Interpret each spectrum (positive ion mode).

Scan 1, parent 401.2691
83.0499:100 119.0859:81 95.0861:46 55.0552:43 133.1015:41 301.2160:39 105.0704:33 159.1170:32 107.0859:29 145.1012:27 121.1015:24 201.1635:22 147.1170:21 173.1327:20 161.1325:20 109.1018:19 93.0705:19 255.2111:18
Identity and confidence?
The ion is C25H37O4+. Estimated probability 1.00. CE 27.5.
Annotated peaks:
55.0552 C4H7+
83.0499 C5H7O+
93.0705 C7H9+
95.0861 C7H11+
105.0704 C8H9+
107.0859 C8H11+
109.1018 C8H13+
119.0859 C9H11+
121.1015 C9H13+
133.1015 C10H13+
145.1012 C11H13+
147.1170 C11H15+
159.1170 C12H15+
161.1325 C12H17+
173.1327 C13H17+
201.1635 C15H21+
255.2111 C19H27+
301.2160 C20H29O2+

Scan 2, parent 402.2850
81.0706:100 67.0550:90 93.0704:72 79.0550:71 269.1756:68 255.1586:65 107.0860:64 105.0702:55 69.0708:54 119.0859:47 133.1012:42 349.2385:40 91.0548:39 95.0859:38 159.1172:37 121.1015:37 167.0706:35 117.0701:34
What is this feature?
Ion C21H40NO6+, likely [M+NH4]+ of C21H36O6; structure open. Estimated probability 0.99. CE 27.5.
Annotated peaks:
67.0550 C5H7+
69.0708 C5H9+
79.0550 C6H7+
81.0706 C6H9+
91.0548 C7H7+
93.0704 C7H9+
95.0859 C7H11+
105.0702 C8H9+
107.0860 C8H11+
117.0701 C9H9+
119.0859 C9H11+
121.1015 C9H13+
133.1012 C10H13+
159.1172 C12H15+
167.0706 C9H11O3+
269.1756 C15H25O4+
349.2385 C21H33O4+ (2 H2O + NH3 lost)

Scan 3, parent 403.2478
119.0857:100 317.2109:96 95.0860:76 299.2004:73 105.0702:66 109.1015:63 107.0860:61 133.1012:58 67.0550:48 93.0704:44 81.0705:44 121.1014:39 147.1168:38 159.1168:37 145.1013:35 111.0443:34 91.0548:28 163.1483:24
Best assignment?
Ion C24H35O5+, likely [M+H]+ of C24H34O5; structure open. Class: Prenol lipids. Estimated probability 0.80. CE 27.5.
Annotated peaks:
67.0550 C5H7+
81.0705 C6H9+
91.0548 C7H7+
93.0704 C7H9+
95.0860 C7H11+
105.0702 C8H9+
107.0860 C8H11+
109.1015 C8H13+
111.0443 C6H7O2+
119.0857 C9H11+
121.1014 C9H13+
133.1012 C10H13+
145.1013 C11H13+
147.1168 C11H15+
159.1168 C12H15+
163.1483 C12H19+
299.2004 C20H27O2+
317.2109 C20H29O3+ (C4H6O2 lost)

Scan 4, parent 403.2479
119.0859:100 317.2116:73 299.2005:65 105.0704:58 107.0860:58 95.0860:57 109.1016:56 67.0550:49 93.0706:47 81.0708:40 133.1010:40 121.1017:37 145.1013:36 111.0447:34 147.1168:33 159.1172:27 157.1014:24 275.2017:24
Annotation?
Ion C24H35O5+, likely [M+H]+ of C24H34O5; structure open. Class: Prenol lipids. Estimated probability 0.80. CE 27.5.
Annotated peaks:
67.0550 C5H7+
81.0708 C6H9+
93.0706 C7H9+
95.0860 C7H11+
105.0704 C8H9+
107.0860 C8H11+
109.1016 C8H13+
111.0447 C6H7O2+
119.0859 C9H11+
121.1017 C9H13+
133.1010 C10H13+
145.1013 C11H13+
147.1168 C11H15+
157.1014 C12H13+
159.1172 C12H15+
275.2017 C18H27O2+
299.2005 C20H27O2+
317.2116 C20H29O3+ (C4H6O2 lost)

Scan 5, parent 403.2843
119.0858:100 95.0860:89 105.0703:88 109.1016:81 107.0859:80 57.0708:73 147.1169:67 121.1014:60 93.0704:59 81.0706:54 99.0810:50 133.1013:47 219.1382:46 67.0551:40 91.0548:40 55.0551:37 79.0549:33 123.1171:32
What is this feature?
The ion is C25H39O4+. Estimated probability 1.00. CE 27.5.
Annotated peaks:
55.0551 C4H7+
57.0708 C4H9+
67.0551 C5H7+
79.0549 C6H7+
81.0706 C6H9+
91.0548 C7H7+
93.0704 C7H9+
95.0860 C7H11+
99.0810 C6H11O+
105.0703 C8H9+
107.0859 C8H11+
109.1016 C8H13+
119.0858 C9H11+
121.1014 C9H13+
123.1171 C9H15+
133.1013 C10H13+
147.1169 C11H15+
219.1382 C14H19O2+

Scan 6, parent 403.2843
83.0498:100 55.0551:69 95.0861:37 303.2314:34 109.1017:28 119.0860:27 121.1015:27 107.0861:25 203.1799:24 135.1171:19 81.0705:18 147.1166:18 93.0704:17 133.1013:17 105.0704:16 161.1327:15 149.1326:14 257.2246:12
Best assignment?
The ion is C25H39O4+. Class: Prenol lipids. Estimated probability 1.00. CE 27.5.
Annotated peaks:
55.0551 C4H7+
81.0705 C6H9+
83.0498 C5H7O+
93.0704 C7H9+
95.0861 C7H11+
105.0704 C8H9+
107.0861 C8H11+
109.1017 C8H13+
119.0860 C9H11+
121.1015 C9H13+
133.1013 C10H13+
135.1171 C10H15+
147.1166 C11H15+
149.1326 C11H17+
161.1327 C12H17+
203.1799 C15H23+

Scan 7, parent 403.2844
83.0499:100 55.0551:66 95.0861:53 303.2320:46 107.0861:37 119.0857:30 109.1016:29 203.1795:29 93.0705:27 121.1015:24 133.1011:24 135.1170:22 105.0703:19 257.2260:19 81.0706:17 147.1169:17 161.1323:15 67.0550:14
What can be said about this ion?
The ion is C25H39O4+. Class: Prenol lipids. Estimated probability 1.00. CE 27.5.
Annotated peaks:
55.0551 C4H7+
67.0550 C5H7+
81.0706 C6H9+
83.0499 C5H7O+
93.0705 C7H9+
95.0861 C7H11+
105.0703 C8H9+
107.0861 C8H11+
109.1016 C8H13+
119.0857 C9H11+
121.1015 C9H13+
133.1011 C10H13+
135.1170 C10H15+
147.1169 C11H15+
161.1323 C12H17+
203.1795 C15H23+
257.2260 C19H29+
303.2320 C20H31O2+

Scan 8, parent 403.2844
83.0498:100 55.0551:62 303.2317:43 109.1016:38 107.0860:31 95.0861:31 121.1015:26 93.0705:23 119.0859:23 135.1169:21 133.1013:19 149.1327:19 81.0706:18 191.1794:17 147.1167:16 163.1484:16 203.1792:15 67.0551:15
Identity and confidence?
The ion is C25H39O4+. Class: Prenol lipids. Estimated probability 1.00. CE 27.5.
Annotated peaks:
55.0551 C4H7+
67.0551 C5H7+
81.0706 C6H9+
83.0498 C5H7O+
93.0705 C7H9+
95.0861 C7H11+
107.0860 C8H11+
109.1016 C8H13+
119.0859 C9H11+
121.1015 C9H13+
133.1013 C10H13+
135.1169 C10H15+
147.1167 C11H15+
149.1327 C11H17+
163.1484 C12H19+
191.1794 C14H23+
203.1792 C15H23+
303.2317 C20H31O2+

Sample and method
Source given for the study: Solidago canadensis
Acquired on: Q Exactive
Data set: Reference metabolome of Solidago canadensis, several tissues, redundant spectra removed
